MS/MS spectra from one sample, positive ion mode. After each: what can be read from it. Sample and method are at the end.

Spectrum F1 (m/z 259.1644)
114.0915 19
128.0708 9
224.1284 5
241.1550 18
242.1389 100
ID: Ion C12H23N2O4+, likely [M+H]+ of C12H22N2O4; structure open. Eluted at 353 s.
Possible structures for C12H22N2O4 [M+H]+ (probability): NC(=O)CCCCC(=O)NCCCCCC(=O)O (in silico), p=12% | other, p=88%

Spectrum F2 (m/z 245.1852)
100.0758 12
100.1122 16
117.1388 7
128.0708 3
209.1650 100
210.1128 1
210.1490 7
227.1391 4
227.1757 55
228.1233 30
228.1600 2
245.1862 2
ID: Ion C12H25N2O3+, likely [M+H]+ of C12H24N2O3; structure open. Eluted at 357 s.
Possible structures for C12H24N2O3 [M+H]+ (probability): 6-(6-aminohexylamino)-6-oxohexanoic acid, NCCCCCCNC(=O)CCCCC(=O)O (in silico), p=14% | other, p=86%

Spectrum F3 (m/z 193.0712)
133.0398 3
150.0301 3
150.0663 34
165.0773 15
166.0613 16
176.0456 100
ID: Ion C8H9N4O2+, likely [M+H]+ of C8H8N4O2; structure open. Eluted at 369 s.

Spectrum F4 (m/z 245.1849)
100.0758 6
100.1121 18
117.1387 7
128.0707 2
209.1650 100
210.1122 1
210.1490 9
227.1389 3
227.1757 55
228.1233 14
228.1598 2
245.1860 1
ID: Ion C12H25N2O3+, likely [M+H]+ of C12H24N2O3; structure open. Eluted at 389 s.
Possible structures for C12H24N2O3 [M+H]+ (probability): 6-(6-aminohexylamino)-6-oxohexanoic acid, NCCCCCCNC(=O)CCCCC(=O)O (in silico), p=14% | other, p=86%

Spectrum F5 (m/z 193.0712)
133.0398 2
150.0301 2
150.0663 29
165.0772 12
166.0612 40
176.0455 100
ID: Ion C8H9N4O2+, likely [M+H]+ of C8H8N4O2; structure open. Eluted at 399 s.

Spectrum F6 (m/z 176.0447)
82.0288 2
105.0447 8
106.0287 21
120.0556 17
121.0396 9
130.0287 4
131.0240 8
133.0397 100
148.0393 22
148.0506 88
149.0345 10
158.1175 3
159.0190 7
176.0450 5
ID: Ion C8H6N3O2+, likely [M+H]+ of C8H5N3O2; structure open. Eluted at 406 s.
Possible structures for C8H5N3O2 [M+H]+ (probability): Nocarsin A, O=c1[nH]c(=O)n2ccc3ccn1c32, p=11% | other, p=89%

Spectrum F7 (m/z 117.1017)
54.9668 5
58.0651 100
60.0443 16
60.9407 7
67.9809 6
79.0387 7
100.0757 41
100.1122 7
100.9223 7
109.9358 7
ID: Ion C5H13N2O+, likely [M+H]+ of C5H12N2O; structure open. Likely class: Carboxylic acids and derivatives. Eluted at 415 s.
Possible structures for C5H12N2O [M+H]+ (probability): N-monoacetylalkane-alpha,omega-diamine, CC(=O)NCCCN, p=16% | N-(1-aminopropyl)acetamide, CCC(N)NC(C)=O, p=9% | other, p=75%

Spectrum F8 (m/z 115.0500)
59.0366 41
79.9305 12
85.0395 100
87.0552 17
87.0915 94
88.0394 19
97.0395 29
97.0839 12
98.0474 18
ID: Ion C4H7N2O2+, likely [M+H]+ of C4H6N2O2; structure open. Eluted at 437 s.
Possible structures for C4H6N2O2 [M+H]+ (probability): 2,5-Diketopiperazine, OC1=NCC(O)=NC1, p=39% | 6,7-dioxa-2,3-diazabicyclo[3.2.1]oct-3-ene, C1=NNC2CC1OO2, p=5% | other, p=56%

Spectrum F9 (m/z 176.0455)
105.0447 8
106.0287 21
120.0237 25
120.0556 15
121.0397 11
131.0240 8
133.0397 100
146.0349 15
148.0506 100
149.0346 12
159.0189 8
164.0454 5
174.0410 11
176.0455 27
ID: Ion C8H6N3O2+, likely [M+H]+ of C8H5N3O2; structure open. Eluted at 440 s.
Possible structures for C8H5N3O2 [M+H]+ (probability): Nocarsin A, O=c1[nH]c(=O)n2ccc3ccn1c32, p=11% | other, p=89%

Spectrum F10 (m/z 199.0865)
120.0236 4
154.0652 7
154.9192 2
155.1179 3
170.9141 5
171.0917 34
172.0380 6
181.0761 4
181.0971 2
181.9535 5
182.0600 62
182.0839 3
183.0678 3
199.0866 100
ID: Ion C12H11N2O+, likely [M+H]+ of C12H10N2O; structure open. Eluted at 497 s.

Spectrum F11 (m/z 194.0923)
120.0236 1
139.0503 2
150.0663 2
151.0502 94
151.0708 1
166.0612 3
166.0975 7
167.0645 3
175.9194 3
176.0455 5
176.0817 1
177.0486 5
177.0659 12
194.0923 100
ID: Ion formula probably C9H12N3O2+. Eluted at 540 s.

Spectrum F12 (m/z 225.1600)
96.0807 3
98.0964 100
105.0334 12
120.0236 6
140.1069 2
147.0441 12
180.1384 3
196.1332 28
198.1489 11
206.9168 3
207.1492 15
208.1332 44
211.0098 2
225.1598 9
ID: The ion is C12H21N2O2+. Eluted at 546 s.

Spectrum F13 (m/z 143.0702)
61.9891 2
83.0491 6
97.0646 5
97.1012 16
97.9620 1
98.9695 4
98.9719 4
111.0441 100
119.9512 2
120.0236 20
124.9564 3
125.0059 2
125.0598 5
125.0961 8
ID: Ion C7H11O3+, likely [M+H]+ of C7H10O3; structure open. Eluted at 666 s.
Possible structures for C7H10O3 [M+H]+ (probability): 2-methoxy-3,4-dimethyl-2H-furan-5-one, COC1OC(=O)C(C)=C1C, p=7% | 5-methoxy-4,5-dimethylfuran-2-one, COC1(C)OC(=O)C=C1C, p=5% | mesifurane, COC1=C(C)OC(C)C1=O, p=4% | methyl 2-methyl-4-oxopent-2-enoate, COC(=O)C(C)=CC(C)=O, p=3% | other, p=81%

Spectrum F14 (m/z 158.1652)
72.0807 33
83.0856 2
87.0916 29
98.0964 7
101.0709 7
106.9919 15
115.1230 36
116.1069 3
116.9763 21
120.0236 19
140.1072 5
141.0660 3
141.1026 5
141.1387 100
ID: Ion C8H20N3+, likely [M+H]+ of C8H19N3; structure open. Eluted at 689 s.
Possible structures for C8H19N3 [M+H]+ (probability): 1,4,7-Triazacycloundecane, C1CCNCCNCCNC1, p=9% | N=CCCCNCCCCN (in silico), p=5% | other, p=86%

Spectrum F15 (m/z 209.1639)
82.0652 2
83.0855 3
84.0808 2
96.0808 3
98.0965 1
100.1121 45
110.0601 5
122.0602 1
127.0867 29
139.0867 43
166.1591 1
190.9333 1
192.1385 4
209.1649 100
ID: Ion C12H21N2O+, likely [M+H]+ of C12H20N2O; structure open. Eluted at 693 s.

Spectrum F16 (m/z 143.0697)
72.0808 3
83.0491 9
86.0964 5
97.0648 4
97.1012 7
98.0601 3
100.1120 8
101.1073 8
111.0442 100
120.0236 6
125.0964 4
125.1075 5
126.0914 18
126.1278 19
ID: Ion C7H11O3+, likely [M+H]+ of C7H10O3; structure open. Eluted at 697 s.
Possible structures for C7H10O3 [M+H]+ (probability): 2-methoxy-3,4-dimethyl-2H-furan-5-one, COC1OC(=O)C(C)=C1C, p=6% | 5-methoxy-4,5-dimethylfuran-2-one, COC1(C)OC(=O)C=C1C, p=5% | mesifurane, COC1=C(C)OC(C)C1=O, p=4% | methyl 2-methyl-4-oxopent-2-enoate, COC(=O)C(C)=CC(C)=O, p=3% | other, p=82%

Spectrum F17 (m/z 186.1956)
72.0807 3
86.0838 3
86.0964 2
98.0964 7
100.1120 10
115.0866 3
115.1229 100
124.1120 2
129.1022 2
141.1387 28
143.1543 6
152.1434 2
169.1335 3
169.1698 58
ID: Ion C10H24N3+, likely [M+H]+ of C10H23N3; structure open. Eluted at 700 s.

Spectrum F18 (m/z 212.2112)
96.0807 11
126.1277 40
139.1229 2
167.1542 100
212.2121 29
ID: Ion C12H26N3+, likely [M+H]+ of C12H25N3; structure open. Eluted at 705 s.

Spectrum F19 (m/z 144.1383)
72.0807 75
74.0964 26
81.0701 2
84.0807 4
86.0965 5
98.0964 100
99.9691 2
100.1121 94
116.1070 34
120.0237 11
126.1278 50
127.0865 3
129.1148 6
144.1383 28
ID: Ion C8H18NO+, likely [M+H]+ of C8H17NO; structure open. Eluted at 723 s.
Possible structures for C8H17NO [M+H]+ (probability): 3-(diethylamino)butan-2-one, CCN(CC)C(C)C(C)=O, p=13% | other, p=87%

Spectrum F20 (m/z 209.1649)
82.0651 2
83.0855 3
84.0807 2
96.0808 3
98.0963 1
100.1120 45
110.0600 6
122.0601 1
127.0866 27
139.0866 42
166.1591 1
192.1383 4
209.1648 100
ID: The ion is C12H21N2O+. Eluted at 725 s.

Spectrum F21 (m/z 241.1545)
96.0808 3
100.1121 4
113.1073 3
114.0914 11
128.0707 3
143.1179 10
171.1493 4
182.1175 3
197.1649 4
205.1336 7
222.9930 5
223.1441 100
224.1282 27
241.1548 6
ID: Ion C12H21N2O3+, likely [M+H]+ of C12H20N2O3; structure open. Eluted at 729 s.

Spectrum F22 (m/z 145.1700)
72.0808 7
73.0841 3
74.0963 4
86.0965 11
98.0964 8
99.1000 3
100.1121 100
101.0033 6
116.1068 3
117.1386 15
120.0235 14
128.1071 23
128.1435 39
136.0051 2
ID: Ion C8H21N2+, likely [M+H]+ of C8H20N2; structure open. Likely class: Organonitrogen compounds. Eluted at 738 s.

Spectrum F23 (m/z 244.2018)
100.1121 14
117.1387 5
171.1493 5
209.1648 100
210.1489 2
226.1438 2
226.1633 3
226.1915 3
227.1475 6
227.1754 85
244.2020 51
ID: Ion C12H26N3O2+, likely [M+H]+ of C12H25N3O2; structure open. Eluted at 740 s.
Possible structures for C12H25N3O2 [M+H]+ (probability): N'-(6-aminohexyl)hexanediamide, NCCCCCCNC(=O)CCCCC(N)=O, p=14% | other, p=86%

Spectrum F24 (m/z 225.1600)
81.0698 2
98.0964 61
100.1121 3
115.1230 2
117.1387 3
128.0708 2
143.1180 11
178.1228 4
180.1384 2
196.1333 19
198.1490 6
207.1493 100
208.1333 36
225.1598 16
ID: The ion is C12H21N2O2+. Eluted at 746 s.

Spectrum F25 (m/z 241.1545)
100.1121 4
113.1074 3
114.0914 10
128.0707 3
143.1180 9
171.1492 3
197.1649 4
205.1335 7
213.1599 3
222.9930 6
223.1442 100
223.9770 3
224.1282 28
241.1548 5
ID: The ion is C12H21N2O3+. May be an in-source fragment. Eluted at 762 s.

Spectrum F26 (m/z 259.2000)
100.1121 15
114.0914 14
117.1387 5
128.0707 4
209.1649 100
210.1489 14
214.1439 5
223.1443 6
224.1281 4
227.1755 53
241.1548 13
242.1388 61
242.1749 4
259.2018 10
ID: Ion C13H27N2O3+, likely [M+H]+ of C13H26N2O3; structure open. Likely class: Fatty Acyls. Eluted at 765 s.
Possible structures for C13H26N2O3 [M+H]+ (probability): methyl 6-(6-aminohexylamino)-6-oxohexanoate, COC(=O)CCCCC(=O)NCCCCCCN, p=47% | 7-(6-aminohexylamino)-7-oxoheptanoic acid, NCCCCCCNC(=O)CCCCCC(=O)O, p=9% | other, p=44%

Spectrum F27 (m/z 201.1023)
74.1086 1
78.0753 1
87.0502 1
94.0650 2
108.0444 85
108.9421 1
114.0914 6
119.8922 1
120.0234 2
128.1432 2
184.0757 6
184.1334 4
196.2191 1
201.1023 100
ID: C12H12N2O, seen as [M+H]+; assigned to 4,4`-Oxydianiline, Nc1ccc(Oc2ccc(N)cc2)cc1. Eluted at 797 s.
Possible structures for C12H12N2O [M+H]+ (probability): 4,4`-Oxydianiline, Nc1ccc(Oc2ccc(N)cc2)cc1, p=93% | other, p=7%

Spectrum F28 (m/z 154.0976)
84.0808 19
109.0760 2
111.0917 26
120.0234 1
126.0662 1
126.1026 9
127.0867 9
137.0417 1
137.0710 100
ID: The ion is C7H12N3O+. Eluted at 798 s.

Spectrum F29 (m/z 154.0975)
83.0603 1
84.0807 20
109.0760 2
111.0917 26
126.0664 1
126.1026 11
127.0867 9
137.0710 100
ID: The ion is C7H12N3O+. Eluted at 828 s.

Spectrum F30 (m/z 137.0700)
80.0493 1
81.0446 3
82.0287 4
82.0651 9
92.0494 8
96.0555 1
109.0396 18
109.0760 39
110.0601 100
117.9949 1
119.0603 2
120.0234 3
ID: The ion is C7H9N2O+. Eluted at 855 s.

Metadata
Source given for the study: environmental samples
Mass spectrometer: LTQ Orbitrap Velos Pro
Study design: Stream water from hydraulic-fracturing-impacted and unimpacted streams was amended with the biocide DBNPA and incubated in microcosms. The study looks for DBNPA degradation products and brominated by-products over time in biotic and abiotic microcosms.
Run details: time: day 7; treatment: DBNPA biocide; health: hydraulic fracturing impacted; setting: Laurel stream; material: stream water; microcosm type: abiotic
Data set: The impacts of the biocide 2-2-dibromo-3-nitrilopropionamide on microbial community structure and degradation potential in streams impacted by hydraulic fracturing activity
